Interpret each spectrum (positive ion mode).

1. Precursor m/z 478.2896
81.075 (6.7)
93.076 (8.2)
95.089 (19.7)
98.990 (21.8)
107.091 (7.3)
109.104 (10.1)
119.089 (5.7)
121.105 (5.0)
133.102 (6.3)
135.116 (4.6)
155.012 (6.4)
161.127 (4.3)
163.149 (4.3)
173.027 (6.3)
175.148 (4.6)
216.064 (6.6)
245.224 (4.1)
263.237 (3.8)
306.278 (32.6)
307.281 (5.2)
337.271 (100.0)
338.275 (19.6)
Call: Fragments are those of a lysophosphatidylethanolamine. Mass fits LPE 18:2, C23H44NO7P, as [M+H]+. Double-bond position and branching are not determined. RT = 6.3 min

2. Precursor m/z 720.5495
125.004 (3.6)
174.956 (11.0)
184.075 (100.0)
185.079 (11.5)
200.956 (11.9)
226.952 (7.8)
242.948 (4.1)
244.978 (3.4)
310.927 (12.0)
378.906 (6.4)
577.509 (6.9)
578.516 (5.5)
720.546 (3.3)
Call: PC 31:0, C39H78NO8P, [M+H]+; phosphatidylcholine by its class-specific fragments. Only the total of carbons and double bonds is known. RT = 13.2 min

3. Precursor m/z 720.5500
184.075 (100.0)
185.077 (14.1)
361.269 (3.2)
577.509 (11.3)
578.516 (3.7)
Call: [M+H]+ of PC 31:0, C39H78NO8P (rule-based lipid annotation). RT = 9.5 min

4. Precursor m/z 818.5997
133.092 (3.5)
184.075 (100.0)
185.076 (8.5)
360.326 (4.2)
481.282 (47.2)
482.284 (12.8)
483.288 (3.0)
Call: ether phosphatidylcholine; PC O-40:7; C48H84NO7P; [M+H]+. Only the total of carbons and double bonds is known. RT = 9.7 min

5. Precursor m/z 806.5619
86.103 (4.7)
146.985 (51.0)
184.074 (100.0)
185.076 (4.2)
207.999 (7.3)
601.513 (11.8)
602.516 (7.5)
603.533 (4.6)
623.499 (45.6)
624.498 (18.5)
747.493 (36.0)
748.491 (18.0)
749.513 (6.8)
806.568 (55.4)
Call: Fragment formulas: 748.491 C42H71NO8P+, 747.493 C43H72O8P+, 146.985 C4H4O4P+. Likely formula C46H80NO8P ([M+H]+, ion C46H81NO8P+). Class: Glycerophospholipids. RT = 13.2 min

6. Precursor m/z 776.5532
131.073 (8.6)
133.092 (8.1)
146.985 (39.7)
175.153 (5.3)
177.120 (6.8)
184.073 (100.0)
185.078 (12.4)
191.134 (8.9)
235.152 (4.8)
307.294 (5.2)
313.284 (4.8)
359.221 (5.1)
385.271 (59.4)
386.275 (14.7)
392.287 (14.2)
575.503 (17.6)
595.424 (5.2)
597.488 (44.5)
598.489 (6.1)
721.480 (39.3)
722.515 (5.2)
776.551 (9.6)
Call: Composition C45H79NO7P+; not identified further. RT = 9.0 min

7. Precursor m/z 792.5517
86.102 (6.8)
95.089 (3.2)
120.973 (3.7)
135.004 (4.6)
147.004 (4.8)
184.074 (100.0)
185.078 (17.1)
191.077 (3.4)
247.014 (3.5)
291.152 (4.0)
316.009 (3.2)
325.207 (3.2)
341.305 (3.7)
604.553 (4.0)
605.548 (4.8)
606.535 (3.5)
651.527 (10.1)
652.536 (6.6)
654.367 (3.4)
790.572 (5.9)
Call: Composition C45H79NO8P+; not identified further. Class: Glycerophospholipids. RT = 7.8 min

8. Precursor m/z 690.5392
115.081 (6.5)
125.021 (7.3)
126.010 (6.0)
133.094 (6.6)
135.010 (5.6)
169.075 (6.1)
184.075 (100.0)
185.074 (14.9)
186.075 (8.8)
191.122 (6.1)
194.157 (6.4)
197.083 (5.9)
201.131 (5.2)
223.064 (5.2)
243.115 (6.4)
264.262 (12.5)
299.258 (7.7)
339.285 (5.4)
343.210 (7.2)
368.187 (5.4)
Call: Level 3: PC O-30:1 | C38H76NO7P | [M+H]+. RT = 8.9 min

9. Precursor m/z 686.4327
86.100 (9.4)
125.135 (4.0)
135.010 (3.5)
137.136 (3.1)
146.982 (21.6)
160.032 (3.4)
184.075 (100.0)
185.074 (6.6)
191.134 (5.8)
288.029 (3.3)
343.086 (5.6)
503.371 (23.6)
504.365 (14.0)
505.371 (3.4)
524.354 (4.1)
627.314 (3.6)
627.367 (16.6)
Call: Peaks explained: 627.367 C31H57NaO9P+, 504.365 C28H51NNaO5+, 146.982 C2H5NaO4P+. Composition C34H66NNaO9P+; not identified further. Class: Glycerophospholipids. RT = 8.2 min

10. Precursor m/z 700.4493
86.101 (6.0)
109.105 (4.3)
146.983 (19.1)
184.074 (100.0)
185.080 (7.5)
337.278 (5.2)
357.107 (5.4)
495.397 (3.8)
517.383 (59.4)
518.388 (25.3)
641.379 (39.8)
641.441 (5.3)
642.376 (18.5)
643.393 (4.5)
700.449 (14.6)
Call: Peaks explained: 643.393 C32H61NaO9P+, 642.376 C31H58NNaO9P+, 641.379 C32H59NaO9P+, 146.983 C2H5NaO4P+. Composition C35H68NNaO9P+; not identified further. RT = 8.4 min

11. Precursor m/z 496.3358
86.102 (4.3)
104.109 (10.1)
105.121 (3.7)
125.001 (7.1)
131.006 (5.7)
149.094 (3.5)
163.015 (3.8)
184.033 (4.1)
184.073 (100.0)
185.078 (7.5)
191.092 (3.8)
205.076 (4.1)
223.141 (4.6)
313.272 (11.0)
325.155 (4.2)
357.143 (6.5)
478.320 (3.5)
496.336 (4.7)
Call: LPC 16:0, C24H50NO7P, [M+H]+; lysophosphatidylcholine by its class-specific fragments. RT = 7.1 min

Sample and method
Species: Mus musculus
MS platform: maXis 4G
Treatment: taurocholic acid gavage
Extract: methanol-water (7:3)
Material: blood
Project: Bile acids gavage experiment
Tags: bile acids, mice
